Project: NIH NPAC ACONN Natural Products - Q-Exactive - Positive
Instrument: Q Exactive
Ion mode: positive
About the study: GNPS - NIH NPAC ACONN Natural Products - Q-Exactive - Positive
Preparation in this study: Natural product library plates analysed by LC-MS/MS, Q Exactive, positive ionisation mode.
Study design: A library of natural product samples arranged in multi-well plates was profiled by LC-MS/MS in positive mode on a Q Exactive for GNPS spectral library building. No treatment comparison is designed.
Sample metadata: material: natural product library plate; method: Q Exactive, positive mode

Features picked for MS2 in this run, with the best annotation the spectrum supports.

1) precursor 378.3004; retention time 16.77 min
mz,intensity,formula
55.0549,5,C4H7+
57.0702,4,
67.0546,13,C5H7+
69.0702,25,C5H9+
75.9288,5,
81.0700,14,C6H9+
86.0965,100,C5H12N+
88.9259,4,
93.0697,10,C7H9+
95.0648,4,
95.0856,18,C7H11+
97.1011,7,C7H13+
107.0852,12,C8H11+
109.1013,14,C8H13+
111.0437,10,C6H7O2+
111.8644,4,
112.0756,78,C6H10NO+
121.1013,11,C9H13+
131.0858,5,C10H11+
153.0911,5,C9H13O2+
194.9055,5,
258.1560,5,
265.2151,6,
360.2888,29,C23H38NO2+
378.2991,38,precursor
ID: Ion formula C23H40NO3+; adduct and structure open.

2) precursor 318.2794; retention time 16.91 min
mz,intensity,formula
53.0390,2,
55.0183,2,C3H3O+
67.0545,4,C5H7+
69.0702,19,C5H9+
79.0544,10,C6H7+
81.0337,5,C5H5O+
81.0700,6,C6H9+
83.0854,3,C6H11+
84.0808,5,C5H10N+
84.9913,2,
86.0965,19,C5H12N+
91.1245,2,
93.0698,7,C7H9+
95.0853,3,C7H11+
107.0490,2,C7H7O+
107.0855,8,C8H11+
109.1012,4,C8H13+
112.0757,44,C6H10NO+
121.1009,8,C9H13+
135.1168,4,C10H15+
138.0905,3,C8H12NO+
140.1068,5,C8H14NO+
266.2094,2,
289.0067,2,
315.7485,2,
316.1587,2,
318.2789,100,precursor
ID: Ion formula C21H36NO+; adduct and structure open. Likely class: Piperidines.

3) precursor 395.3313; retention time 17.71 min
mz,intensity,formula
55.0547,4,
57.0704,28,C4H9+
67.0546,4,C5H7+
69.0702,100,C5H9+
81.0701,10,C6H9+
83.0857,36,C6H11+
95.0858,6,C7H11+
105.0697,5,C8H9+
107.0856,6,C8H11+
109.1013,4,C8H13+
121.1014,7,C9H13+
123.1171,3,
125.1325,14,C9H17+
145.1014,5,C11H13+
157.1014,6,C12H13+
159.1167,5,C12H15+
169.1017,4,
183.1171,4,
185.1322,7,C14H17+
195.1170,6,C15H15+
197.1321,6,C15H17+
199.1479,9,C15H19+
209.1327,4,C16H17+
211.1484,11,C16H19+
213.1640,12,C16H21+
223.1484,5,C17H19+
225.1639,4,C17H21+
231.1741,4,C16H23O+
251.1802,14,C19H23+
253.1953,9,C19H25+
269.1900,9,C19H25O+
293.2259,13,C22H29+
307.2423,5,C23H31+
311.2376,14,C22H31O+
377.3195,16,C28H41+
395.3311,30,precursor
ID: C28H43O+; most likely C28H42O as [M+H]+. No structure assigned. Likely class: Steroids and steroid derivatives.
Structure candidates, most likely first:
- CC(C)C(C)C=CC(C)C1CC=C2C3=C(CCC21C)C1(C)CCC(O)CC1=CC3 as [M+H]+ (0.34)
- Cerevisterol, CC(C)C(C)C=CC(C)C1CCC2C3=CC(O)C4(O)CC(O)CCC4(C)C3CCC21C as [M+H-2H2O]+ (0.14)
- none of these (0.52)

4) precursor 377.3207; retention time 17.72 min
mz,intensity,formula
55.0427,1,
57.0703,5,C4H9+
65.0785,2,
69.0702,23,C5H9+
81.0701,6,C6H9+
83.0856,6,C6H11+
86.0498,2,
93.0699,8,C7H9+
95.0858,3,C7H11+
105.0706,2,
107.0856,8,C8H11+
109.1012,4,C8H13+
111.1166,3,C8H15+
121.1013,4,C9H13+
123.1170,3,C9H15+
135.1162,3,C10H15+
137.1318,2,
142.0773,3,
149.1324,10,C11H17+
157.1012,61,C12H13+
159.1169,49,C12H15+
171.1168,15,C13H15+
173.1328,2,
183.1171,3,C14H15+
197.1325,6,C15H17+
199.1488,3,C15H19+
211.1486,4,C16H19+
251.1801,4,C19H23+
253.1953,4,C19H25+
255.8989,2,
293.2304,3,
377.3206,100,precursor
ID: Ion formula C28H41+; adduct and structure open.

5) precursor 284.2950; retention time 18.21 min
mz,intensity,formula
55.0547,7,C4H7+
57.0704,10,C4H9+
67.0547,3,C5H7+
69.0702,9,C5H9+
70.0654,12,C4H8N+
71.0858,4,C5H11+
81.0703,2,C6H9+
83.0857,9,C6H11+
84.0809,12,C5H10N+
85.1014,2,C6H13+
95.0856,3,C7H11+
97.1014,8,C7H13+
98.0964,3,C6H12N+
98.9284,2,
196.2390,2,
266.2845,4,C18H36N+
284.2950,100,precursor
ID: Ion formula C18H38NO+; adduct and structure open.
